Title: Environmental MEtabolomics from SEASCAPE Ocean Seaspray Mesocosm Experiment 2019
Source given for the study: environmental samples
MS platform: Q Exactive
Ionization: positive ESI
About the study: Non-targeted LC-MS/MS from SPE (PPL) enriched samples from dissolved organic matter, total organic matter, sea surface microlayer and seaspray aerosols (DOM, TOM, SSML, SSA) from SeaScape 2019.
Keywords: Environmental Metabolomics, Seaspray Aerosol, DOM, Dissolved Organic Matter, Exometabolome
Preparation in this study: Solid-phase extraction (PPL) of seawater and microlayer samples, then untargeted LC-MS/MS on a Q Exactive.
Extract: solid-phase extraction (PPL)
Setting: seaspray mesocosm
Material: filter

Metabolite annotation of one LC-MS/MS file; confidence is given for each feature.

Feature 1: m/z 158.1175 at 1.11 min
95.085 8 C7H11+ (loss of CH5NO2)
97.007 2
112.112 61 C7H14N+ (loss of CH2O2)
113.096 1
125.002 5
141.091 12 C8H13O2+ (loss of NH3)
158.117 100 C8H16NO2+ (precursor)
Annotation: Ion C8H16NO2+, likely [M+H]+ of C8H15NO2; structure open. Likely class: Carboxylic acids and derivatives.

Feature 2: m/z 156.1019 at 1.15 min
52.953 2
54.006 2
77.106 2
79.999 2
93.069 14 C7H9+ (loss of CH5NO2)
95.085 20 C7H11+ (loss of CH3NO2)
110.096 51 C7H12N+ (loss of CH2O2)
111.080 6 C7H11O+ (loss of CH3NO)
112.112 25 C7H14N+ (loss of CO2)
114.055 6 C5H8NO2+ (loss of C3H6)
128.071 2 C6H10NO2+ (loss of C2H4)
138.091 4 C8H12NO+ (loss of H2O)
139.076 10 C8H11O2+ (loss of NH3)
141.069 6
150.969 4
156.102 100 C8H14NO2+ (precursor)
Annotation: Ion formula C8H14NO2+; adduct and structure open. Likely class: Carboxylic acids and derivatives.
Chance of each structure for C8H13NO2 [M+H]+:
  CCC=C1CNC(C(=O)O)C1 (in silico): 0.05
  2-amino-4-ethenylhex-4-enoic acid, C=CC(=CC)CC(N)C(=O)O: 0.04
  2-amino-2-(cyclohexen-1-yl)acetic acid, NC(C(=O)O)C1=CCCCC1: 0.04
  other: 0.87

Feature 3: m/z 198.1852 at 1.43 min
58.947 1
72.949 1
81.070 7 C6H9+ (loss of C6H15NO)
83.085 3 C6H11+ (loss of C6H13NO)
91.972 1
100.112 11 C6H14N+ (loss of C6H10O)
107.079 1
116.106 2 C6H14NO+ (loss of C6H10)
134.103 1
138.091 1
165.080 1
166.085 2
172.918 1
179.992 2
180.109 2
198.185 100 C12H24NO+ (precursor)
Annotation: Ion C12H24NO+, likely [M+H]+ of C12H23NO; structure open.

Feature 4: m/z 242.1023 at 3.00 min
84.044 6 C4H6NO+ (loss of C7H10O4)
93.069 4 C7H9+ (loss of C4H7NO5)
108.080 14 C7H10N+ (loss of C4H6O5)
110.060 18 C6H8NO+ (loss of C5H8O4)
111.080 4 C7H11O+ (loss of C4H5NO4)
124.076 6 C7H10NO+ (loss of C4H6O4)
126.092 9 C7H12NO+ (loss of C4H4O4)
136.076 78 C8H10NO+ (loss of C3H6O4)
138.055 10 C7H8NO2+ (loss of C4H8O3)
139.063 11 C7H9NO2+•
142.086 6 C7H12NO2+ (loss of C4H4O3)
146.059 4 C9H8NO+ (loss of C2H8O4)
150.091 3 C9H12NO+ (loss of C2H4O4)
154.086 15 C8H12NO2+ (loss of C3H4O3)
164.071 28 C9H10NO2+ (loss of C2H6O3)
182.081 24 C9H12NO3+ (loss of C2H4O2)
224.092 24 C11H14NO4+ (loss of H2O)
242.102 100 C11H16NO5+ (precursor)
Annotation: Ion C11H16NO5+, likely [M+H]+ of C11H15NO5; structure open.

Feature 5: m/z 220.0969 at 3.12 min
59.021 1
90.125 1
120.070 1
120.080 1 C8H10N+ (loss of C4H4O3)
138.055 12 C7H8NO2+ (loss of C5H6O)
164.107 5 C10H14NO+ (loss of C2O2)
174.091 10 C11H12NO+ (loss of CH2O2)
192.102 5 C11H14NO2+ (loss of CO)
202.031 2
202.085 3
202.121 2
214.948 1
220.097 100 C12H14NO3+ (precursor)
Annotation: Ion formula C12H14NO3+; adduct and structure open.

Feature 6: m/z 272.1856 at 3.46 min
50.971 1
53.921 1
58.065 37 C3H8N+
81.070 6 C6H9+ (loss of C8H17NO4)
84.081 6 C5H10N+ (loss of C9H16O4)
101.099 1
110.889 1
115.039 9 C5H7O3+ (loss of C9H19NO)
123.117 43 C9H15+ (loss of C5H11NO4)
125.903 1
130.858 1
133.049 2 C5H9O4+ (loss of C9H17N)
135.953 1
140.143 15 C9H18N+ (loss of C5H8O4)
153.903 1
156.872 1
175.791 1
272.186 100 C14H26NO4+ (precursor)
Annotation: Ion C14H26NO4+, likely [M+H]+ of C14H25NO4; structure open. Likely class: Fatty Acyls.
Chance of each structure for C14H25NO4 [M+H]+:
  COC(=O)CCC(=O)OC1CC(C)(C)NC(C)(C)C1: 0.25
  CC1(C)CC(OC(=O)CCCC(=O)O)CC(C)(C)N1: 0.23
  CC(CC(=O)OC1CC(C)(C)NC(C)(C)C1)C(=O)O: 0.04
  other: 0.48

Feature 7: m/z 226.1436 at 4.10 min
73.047 2
91.087 2
95.049 2 C6H7O+ (loss of C6H13NO2)
122.096 4 C8H12N+ (loss of C4H8O3)
124.075 5 C7H10NO+ (loss of C5H10O2)
138.091 16 C8H12NO+ (loss of C4H8O2)
140.107 4 C8H14NO+ (loss of C4H6O2)
141.000 4
166.086 6 C9H12NO2+ (loss of C3H8O)
166.122 13 C10H16NO+ (loss of C2H4O2)
179.993 7
180.102 2 C10H14NO2+ (loss of C2H6O)
180.138 6 C11H18NO+ (loss of CH2O2)
184.096 25 C9H14NO3+ (loss of C3H6)
207.986 7
208.096 5
208.132 6 C12H18NO2+ (loss of H2O)
226.143 100 C12H20NO3+ (precursor)
Annotation: Ion C12H20NO3+, likely [M+H]+ of C12H19NO3; structure open.

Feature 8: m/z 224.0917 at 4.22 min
67.997 5
79.054 8 C6H7+ (loss of C5H7NO4)
97.065 6 C6H9O+ (loss of C5H5NO3)
97.072 4
97.910 4
100.039 6 C4H6NO2+ (loss of C7H8O2)
107.049 17 C7H7O+ (loss of C4H7NO3)
125.059 86 C7H9O2+ (loss of C4H5NO2)
150.091 9 C9H12NO+ (loss of C2H2O3)
154.086 17 C8H12NO2+ (loss of C3H2O2)
163.075 13 C10H11O2+ (loss of CH3NO2)
164.070 8 C9H10NO2+ (loss of C2H4O2)
177.956 9
178.086 50 C10H12NO2+ (loss of CH2O2)
180.102 11 C10H14NO2+ (loss of CO2)
196.097 12 C10H14NO3+ (loss of CO)
206.081 100 C11H12NO3+ (loss of H2O)
224.090 33 C11H14NO4+ (precursor)
Annotation: Ion formula C11H14NO4+; adduct and structure open.

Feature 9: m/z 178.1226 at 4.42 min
67.896 1
91.962 2
99.055 1
106.883 2
119.049 5 C8H7O+ (loss of C3H9N)
122.060 2 C7H8NO+ (loss of C4H8)
124.830 2
150.091 6 C9H12NO+ (loss of C2H4)
152.093 1
154.870 2
178.122 100 C11H16NO+ (precursor)
Annotation: Ion C11H16NO+, likely [M+H]+ of C11H15NO; structure open.

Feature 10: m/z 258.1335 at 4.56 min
83.085 40 C6H11+ (loss of C6H9NO5)
95.085 12 C7H11+ (loss of C5H9NO5)
107.085 6 C8H11+ (loss of C4H9NO5)
112.039 34 C5H6NO2+ (loss of C7H14O3)
113.096 10 C7H13O+ (loss of C5H7NO4)
125.096 9 C8H13O+ (loss of C4H7NO4)
139.039 10 C7H7O3+ (loss of C5H13NO2)
142.122 19 C8H16NO+ (loss of C4H4O4)
168.138 12 C10H18NO+ (loss of C2H2O4)
177.091 10 C11H13O2+ (loss of CH7NO3)
194.118 18 C11H16NO2+ (loss of CH2O2 + H2O)
198.112 8 C10H16NO3+ (loss of C2H4O2)
204.101 6 C12H14NO2+ (loss of 3 H2O)
212.128 72 C11H18NO3+ (loss of CH2O2)
222.113 10
230.139 100 C11H20NO4+ (loss of CO)
240.123 58 C12H18NO4+ (loss of H2O)
258.130 34
Annotation: Ion formula C12H20NO5+; adduct and structure open.

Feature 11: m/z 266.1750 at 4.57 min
121.101 7 C9H13+ (loss of C6H11NO3)
149.096 12 C10H13O+ (loss of C5H11NO2)
164.107 3 C10H14NO+ (loss of C5H10O2)
175.075 5
205.159 5 C14H21O+ (loss of CH3NO2)
208.169 3 C13H22NO+ (loss of C2H2O2)
220.169 69 C14H22NO+ (loss of CH2O2)
221.154 2
230.153 3 C15H20NO+ (loss of 2 H2O)
248.164 42 C15H22NO2+ (loss of H2O)
248.200 2
266.175 100 C15H24NO3+ (precursor)
Annotation: Ion C15H24NO3+, likely [M+H]+ of C15H23NO3; structure open.
Chance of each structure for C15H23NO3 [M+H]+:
  CC1=C(C(=O)NCC(C)C)C2(CCCCC2)OC1=O (in silico): 0.08
  CCCCNC(=O)C1=C(C)C(=O)OC12CCCCC2: 0.06
  CCC(C)C1NC(=O)C(=C(O)C2CCCCC2)C1=O: 0.05
  CCC(C)NC(=O)C1=C(C)C(=O)OC12CCCCC2: 0.05
  other: 0.76

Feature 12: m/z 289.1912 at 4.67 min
59.944 1
83.085 3 C6H11+
103.858 1
118.006 2
125.962 1
147.872 2
152.019 2
161.106 3
189.102 18 C11H13N2O+ (loss of C6H12O)
207.113 45 C11H15N2O2+ (loss of C6H10)
244.175 2
271.321 2
289.189 100 C17H25N2O2+ (precursor)
Annotation: Ion C17H25N2O2+, likely [M+H]+ of C17H24N2O2; structure open.

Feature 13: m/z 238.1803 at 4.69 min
58.065 3 C3H8N+ (loss of C11H16O2)
64.947 1
137.059 30 C8H9O2+ (loss of C6H15N)
147.116 2 C11H15+ (loss of C3H9NO2)
151.074 4 C9H11O2+ (loss of C5H13N)
151.111 2 C10H15O+ (loss of C4H9NO)
152.106 1
161.096 2 C11H13O+ (loss of C3H11NO)
164.107 5 C10H14NO+ (loss of C4H10O)
165.127 3 C11H17O+ (loss of C3H7NO)
175.111 5 C12H15O+ (loss of C2H9NO)
178.121 4
182.117 6 C10H16NO2+ (loss of C4H8)
193.122 42 C12H17O2+ (loss of C2H7N)
203.141 3
220.169 17 C14H22NO+ (loss of H2O)
223.156 6 C13H21NO2+•
238.180 100 C14H24NO2+ (precursor)
Annotation: Ion formula C14H24NO2+; adduct and structure open.

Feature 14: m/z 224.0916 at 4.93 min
59.928 3
81.069 5 C6H9+ (loss of C5H5NO4)
108.080 7 C7H10N+ (loss of C4H4O4)
109.064 18 C7H9O+ (loss of C4H5NO3)
120.080 8 C8H10N+ (loss of C3H4O4)
132.137 3
136.075 47 C8H10NO+ (loss of C3H4O3)
150.090 7 C9H12NO+ (loss of C2H2O3)
160.074 8
162.091 13 C10H12NO+ (loss of CH2O3)
164.071 19 C9H10NO2+ (loss of C2H4O2)
178.085 6
182.079 3
188.069 8 C11H10NO2+ (loss of 2 H2O)
196.062 4
206.081 100 C11H12NO3+ (loss of H2O)
206.117 7
224.093 14 C11H14NO4+ (precursor)
Annotation: Ion formula C11H14NO4+; adduct and structure open.

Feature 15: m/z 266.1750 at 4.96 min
83.085 1
121.101 7 C9H13+ (loss of C6H11NO3)
135.117 2
149.096 12 C10H13O+ (loss of C5H11NO2)
164.107 3 C10H14NO+ (loss of C5H10O2)
175.075 3
175.147 1
177.163 2
205.158 6 C14H21O+ (loss of CH3NO2)
206.154 1
220.169 65 C14H22NO+ (loss of CH2O2)
230.155 2
248.164 38 C15H22NO2+ (loss of H2O)
266.175 100 C15H24NO3+ (precursor)
Annotation: Ion C15H24NO3+, likely [M+H]+ of C15H23NO3; structure open.
Chance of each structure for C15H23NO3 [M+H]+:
  CC1=C(C(=O)NCC(C)C)C2(CCCCC2)OC1=O (in silico): 0.08
  CCCCNC(=O)C1=C(C)C(=O)OC12CCCCC2: 0.06
  CCC(C)C1NC(=O)C(=C(O)C2CCCCC2)C1=O: 0.05
  CCC(C)NC(=O)C1=C(C)C(=O)OC12CCCCC2: 0.05
  other: 0.76

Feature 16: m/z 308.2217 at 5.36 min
83.049 16 C5H7O+
147.117 3 C11H15+ (loss of C7H15NO3)
149.096 2
152.107 65 C9H14NO+ (loss of C9H16O2)
157.101 2
192.138 3 C12H18NO+ (loss of C6H12O2)
208.170 2
210.149 40 C12H20NO2+ (loss of C6H10O)
232.170 3 C15H22NO+ (loss of C3H8O2)
290.211 6 C18H28NO2+ (loss of H2O)
308.222 100 C18H30NO3+ (precursor)
Annotation: Ion formula C18H30NO3+; adduct and structure open.

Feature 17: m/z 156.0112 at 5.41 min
65.038 8 C5H5+ (loss of CHNO2S)
68.049 10 C4H6N+ (loss of C2O2S)
78.033 3
79.017 2
80.049 3
92.049 35 C6H6N+ (loss of O2S)
96.044 4 C5H6NO+ (loss of COS)
108.044 100 C6H6NO+ (loss of OS)
110.060 37
114.054 4
141.069 3
150.968 2
156.011 14 C6H6NO2S+ (precursor)
Annotation: [M+H-H2O]+ of C6H7NO3S: Sulfanilic acid, Nc1ccc(S(=O)(=O)O)cc1. Likely class: Benzene and substituted derivatives.
Chance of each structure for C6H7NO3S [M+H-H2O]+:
  Sulfanilic acid, Nc1ccc(S(=O)(=O)O)cc1: 0.98
  other: 0.02

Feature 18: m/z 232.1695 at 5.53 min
174.091 100 C11H12NO+ (loss of C4H10)
175.099 3
189.115 9
190.123 34 C12H16NO+ (loss of C3H6)
232.169 14 C15H22NO+ (precursor)
Annotation: Ion C15H22NO+, likely [M+H]+ of C15H21NO; structure open.

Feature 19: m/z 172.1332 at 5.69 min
67.054 20 C5H7+ (loss of C4H11NO2)
81.070 2
83.085 4
93.070 2
95.085 6 C7H11+ (loss of C2H7NO2)
107.950 2
109.101 100 C8H13+ (loss of CH5NO2)
111.080 3
119.085 8 C9H11+ (loss of 2 H2O + NH3)
125.961 5
126.037 8
130.966 8
137.096 7 C9H13O+ (loss of H2O + NH3)
148.977 15
154.123 13 C9H16NO+ (loss of H2O)
155.107 23 C9H15O2+ (loss of NH3)
166.987 4
Annotation: Ion formula C9H18NO2+; adduct and structure open. Likely class: Lactones.

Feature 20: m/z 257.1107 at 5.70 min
73.065 14 C4H9O+ (loss of C5H9N2NaO4)
83.021 100
127.011 61 C2H4N2NaO3+ (loss of C7H14O2)
131.107 7 C7H15O2+ (loss of C2H3N2NaO3)
153.088 35 C7H14NaO2+ (loss of C2H4N2O3)
171.099 33 C7H16NaO3+ (loss of C2H2N2O2)
175.086 7
211.115 4
214.105 11 C8H17NNaO4+ (loss of HNCO)
229.124 3
239.111 7
240.084 11 C9H15NNaO5+ (loss of NH3)
247.106 4
257.111 50 C9H18N2NaO5+ (precursor)
Annotation: Ion C9H18N2NaO5+, likely [M+Na]+ of C9H18N2O5; structure open. Likely class: Carboxylic acids and derivatives.

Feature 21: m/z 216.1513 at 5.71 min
81.070 3 C6H9+ (loss of C6H14ClN)
83.085 8 C6H11+ (loss of C6H12ClN)
98.096 2 C6H12N+ (loss of C6H11Cl)
134.073 38 C6H13ClN+ (loss of C6H10)
198.091 2
216.151 100 C12H23ClN+ (precursor)
Annotation: Ion C12H23ClN+, likely [M+H]+ of C12H22ClN; structure open.
Chance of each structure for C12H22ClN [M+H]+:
  2-chloro-N-cyclohexylcyclohexan-1-amine, ClC1CCCCC1NC1CCCCC1: 0.36
  4-chloro-N-cyclohexylcyclohexan-1-amine, ClC1CCC(NC2CCCCC2)CC1: 0.06
  N-[(3-chlorocyclopentyl)methyl]cyclohexanamine, ClC1CCC(CNC2CCCCC2)C1: 0.05
  N-[(2-chlorocyclopentyl)methyl]cyclohexanamine, ClC1CCCC1CNC1CCCCC1: 0.04
  other: 0.49

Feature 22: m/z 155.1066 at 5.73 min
67.054 16 C5H7+ (loss of C4H8O2)
71.049 13 C4H7O+ (loss of C5H8O)
73.076 26
80.884 10
88.902 11
90.947 14
91.054 9 C7H7+ (loss of C2H8O2)
95.048 15 C6H7O+ (loss of C3H8O)
95.085 17 C7H11+ (loss of C2H4O2)
98.124 9
109.064 18 C7H9O+ (loss of C2H6O)
109.101 44 C8H13+ (loss of CH2O2)
111.080 54 C7H11O+ (loss of C2H4O)
113.963 21
119.085 11 C9H11+ (loss of 2 H2O)
131.974 44
137.096 52 C9H13O+ (loss of H2O)
155.107 100 C9H15O2+ (precursor)
Annotation: Ion formula C9H15O2+; adduct and structure open.

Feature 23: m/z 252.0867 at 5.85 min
134.096 24 C9H12N+ (loss of C3H2O5)
161.084 3
162.091 100 C10H12NO+ (loss of C2H2O4)
179.094 15 C10H13NO2+•
180.102 18 C10H14NO2+ (loss of C2O3)
188.071 2
190.086 17 C11H12NO2+ (loss of CH2O3)
206.082 4 C11H12NO3+ (loss of CH2O2)
216.065 8 C12H10NO3+ (loss of 2 H2O)
Annotation: Ion C12H14NO5+, likely [M+H]+ of C12H13NO5; structure open.

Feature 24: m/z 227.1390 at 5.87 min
100.112 28 C6H14N+ (loss of C5H5NO3)
154.122 10 C9H16NO+ (loss of C2H3NO2)
182.117 100 C10H16NO2+ (loss of CH3NO)
199.144 60 C10H19N2O2+ (loss of CO)
209.165 12
227.142 8
Annotation: Ion C11H19N2O3+, likely [M+H]+ of C11H18N2O3; structure open.
Chance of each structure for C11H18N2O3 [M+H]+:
  6,6-diethyl-3,3-dimethyl-1,4-diazepane-2,5,7-trione, CCC1(CC)C(=O)NC(=O)C(C)(C)NC1=O: 0.05
  Penicillatide A, CC(C)CC(NC=O)C(=O)N1CCCC1=O: 0.04
  cyclo(L-Leu-L-4-Hyp), CC(C)CC1NC(=O)C2CC(O)CN2C1=O: 0.03
  pentobarbital, CCCC(C)C1(CC)C(=O)NC(=O)NC1=O: 0.03
  other: 0.85

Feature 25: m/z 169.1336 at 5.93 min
67.086 2
79.054 9 C6H7+ (loss of C3H10N2O)
81.069 3
91.927 2
107.085 12 C8H11+ (loss of CH6N2O)
109.064 6 C7H9O+ (loss of C2H8N2)
123.080 3
124.112 100 C8H14N+ (loss of CH3NO)
141.070 5
151.074 5
152.107 21 C9H14NO+ (loss of NH3)
157.132 2
164.908 2
169.133 6 C9H17N2O+ (precursor)
Annotation: Ion formula C9H17N2O+; adduct and structure open.

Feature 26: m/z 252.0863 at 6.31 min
52.002 2
141.847 2
162.091 3 C10H12NO+ (loss of C2H2O4)
164.034 30 C8H6NO3+ (loss of C4H8O2)
167.033 5
176.033 3 C9H6NO3+ (loss of C3H8O2)
182.045 52 C8H8NO4+ (loss of C4H6O)
182.080 3
190.049 4 C10H8NO3+ (loss of C2H6O2)
194.044 10 C9H8NO4+ (loss of C3H6O)
206.081 19 C11H12NO3+ (loss of CH2O2)
208.060 20 C10H10NO4+ (loss of C2H4O)
210.076 17 C10H12NO4+ (loss of C2H2O)
223.084 16 C11H13NO4+•
224.091 15 C11H14NO4+ (loss of CO)
230.016 2
234.076 8 C12H12NO4+ (loss of H2O)
252.086 100 C12H14NO5+ (precursor)
Annotation: Ion formula C12H14NO5+; adduct and structure open.

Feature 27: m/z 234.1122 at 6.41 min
73.065 5 C4H9O+ (loss of C9H7NO2)
136.076 2 C8H10NO+ (loss of C5H6O2)
156.081 2 C11H10N+ (loss of C2H6O3)
162.055 5 C9H8NO2+ (loss of C4H8O)
174.091 27 C11H12NO+ (loss of C2H4O2)
176.071 5 C10H10NO2+ (loss of C3H6O)
184.076 5 C12H10NO+ (loss of CH6O2)
187.063 1
189.078 5 C11H11NO2+•
191.094 4 C11H13NO2+•
191.130 3
192.138 15
202.086 32 C12H12NO2+ (loss of CH4O)
203.094 3
204.102 6 C12H14NO2+ (loss of CH2O)
206.117 26 C12H16NO2+ (loss of CO)
219.089 16 C12H13NO3+•
234.112 100 C13H16NO3+ (precursor)
Annotation: Ion formula C13H16NO3+; adduct and structure open.

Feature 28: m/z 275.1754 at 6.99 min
94.065 11 C6H8N+ (loss of C10H15NO2)
173.071 20 C10H9N2O+ (loss of C6H14O)
174.055 51 C10H8NO2+ (loss of C6H15N)
191.081 84 C10H11N2O2+ (loss of C6H12)
275.175 100 C16H23N2O2+ (precursor)
Annotation: Ion C16H23N2O2+, likely [M+H]+ of C16H22N2O2; structure open. Likely class: Pyrrolidines.

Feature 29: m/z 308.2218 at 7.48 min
88.075 20 C4H10NO+
100.075 15 C5H10NO+
137.060 2
165.091 8 C10H13O2+ (loss of C8H17NO)
179.106 9 C11H15O2+ (loss of C7H15NO)
193.122 13 C12H17O2+ (loss of C6H13NO)
210.112 4 C11H16NO3+ (loss of C7H14)
221.153 100 C14H21O2+ (loss of C4H9NO)
265.167 28 C15H23NO3+•
308.221 5 C18H30NO3+ (precursor)
Annotation: Ion C18H30NO3+, likely [M+H]+ of C18H29NO3; structure open.
